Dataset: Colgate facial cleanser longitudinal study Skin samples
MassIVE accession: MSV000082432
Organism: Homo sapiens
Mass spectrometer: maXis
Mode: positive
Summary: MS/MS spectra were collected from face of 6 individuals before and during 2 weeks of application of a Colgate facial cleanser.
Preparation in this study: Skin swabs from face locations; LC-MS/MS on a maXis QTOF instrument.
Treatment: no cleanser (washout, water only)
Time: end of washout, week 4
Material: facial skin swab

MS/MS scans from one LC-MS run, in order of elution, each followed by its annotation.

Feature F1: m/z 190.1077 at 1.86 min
strong (>30%): 144.1017 [C7H14NO2+ (CH2O2 lost)] 172.0966 [C8H14NO3+ (H2O lost)] 190.1106
medium (5-30%): 130.1224 145.1105 166.9046 171.0665 183.1242
-> Ion formula C8H16NO4+; adduct and structure open. Likely class: Carboxylic acids and derivatives. (p = 1.00)

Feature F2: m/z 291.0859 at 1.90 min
strong (>30%): 123.0445 [C7H7O2+ (C8H8O4 lost)] 139.0391 [C7H7O3+ (C8H8O3 lost)] 291.0843 [precursor]
medium (5-30%): 99.0462 124.0480 129.1014 140.0406 141.1687 161.0555 165.0511 166.0635 169.0471 178.0663 181.0499 [C9H9O4+ (C6H6O2 lost)] 207.0693 232.1541 261.0494 289.1360
-> Ion C15H15O6+, likely [M+H]+ of C15H14O6; structure open. Likely class: Flavonoids. (p = 0.91).
Structure candidates for C15H14O6 [M+H]+, most likely first: epicatechin, Oc1cc(O)c2c(c1)OC(c1ccc(O)c(O)c1)C(O)C2: 0.34 | 2-(2,3-dihydroxyphenyl)-3,4-dihydro-2H-chromene-3,5,7-triol, Oc1cc(O)c2c(c1)OC(c1cccc(O)c1O)C(O)C2: 0.06 | O=C1C=CC(C2Oc3cc(O)cc(O)c3CC2O)CC1=O: 0.05 | not listed: 0.55

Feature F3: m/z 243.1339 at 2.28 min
strong (>30%): 197.1281 [C10H17N2O2+ (CH2O2 lost)] 243.1317 [precursor]
medium (5-30%): 86.0951 [C5H12N+ (C6H7NO4 lost)] 91.0511 [C2H7N2O2+ (C9H12O2 lost)] 113.0603 [C6H9O2+ (C5H10N2O2 lost)] 129.0193 [C5H5O4+ (C6H14N2 lost)] 132.1024 [C6H14NO2+ (C5H5NO2 lost)] 136.0813 144.0614 147.1129 [C6H15N2O2+ (C5H4O2 lost)] 163.1528 169.1342 [C9H17N2O+ (C2H2O3 lost)] 194.1137 207.1293 224.1026 225.1229 [C11H17N2O3+ (H2O lost)]
weak (<5%): 133.1032 171.1182
-> Ion C11H19N2O4+, likely [M+H]+ of C11H18N2O4; structure open. (p = 0.96).
Structure candidates for C11H18N2O4 [M+H]+, most likely first: Pyroglutamylleucine, CC(C)CC(NC(=O)C1CCC(=O)N1)C(=O)O: 0.39 | PyroglutamylIsoleucine, CCC(C)C(NC(=O)C1CCC(=O)N1)C(=O)O: 0.07 | not listed: 0.54

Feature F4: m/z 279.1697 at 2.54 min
strong (>30%): 86.0966 [C5H12N+ (C10H11NO3 lost)] 279.1677 [precursor]
medium (5-30%): 114.0559 [C5H8NO2+ (C10H15NO lost)] 120.0795 [C8H10N+ (C7H13NO3 lost)] 123.1129 133.0488 149.0269 149.0993 166.0849 [C9H12NO2+ (C6H11NO lost)] 173.0982 183.1366 [C11H19O2+ (C4H4N2O lost)] 204.1127 232.1106 233.1256 261.1410 261.1959 262.1939
weak (<5%): 251.1276
-> Ion C15H23N2O3+, likely [M+H]+ of C15H22N2O3; structure open. Likely class: Carboxylic acids and derivatives. (p = 0.94).
Structure candidates for C15H22N2O3 [M+H]+, most likely first: H-Leu-Phe-OH, CC(C)CC(N)C(=O)NC(Cc1ccccc1)C(=O)O: 0.20 | H-Ile-Phe, CCC(C)C(N)C(=O)NC(Cc1ccccc1)C(=O)O: 0.17 | not listed: 0.63

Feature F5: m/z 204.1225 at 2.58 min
strong (>30%): 158.1160 [C8H16NO2+ (CH2O2 lost)] 204.1208 [precursor]
medium (5-30%): 102.0549 [C4H8NO2+ (C5H10O2 lost)] 120.0844 132.1013 [C6H14NO2+ (C3H4O2 lost)] 186.0861 186.1115 [C9H16NO3+ (H2O lost)]
weak (<5%): 145.0717 174.9716
-> Ion formula C9H18NO4+; adduct and structure open. Likely class: Carboxylic acids and derivatives. (p = 0.92)
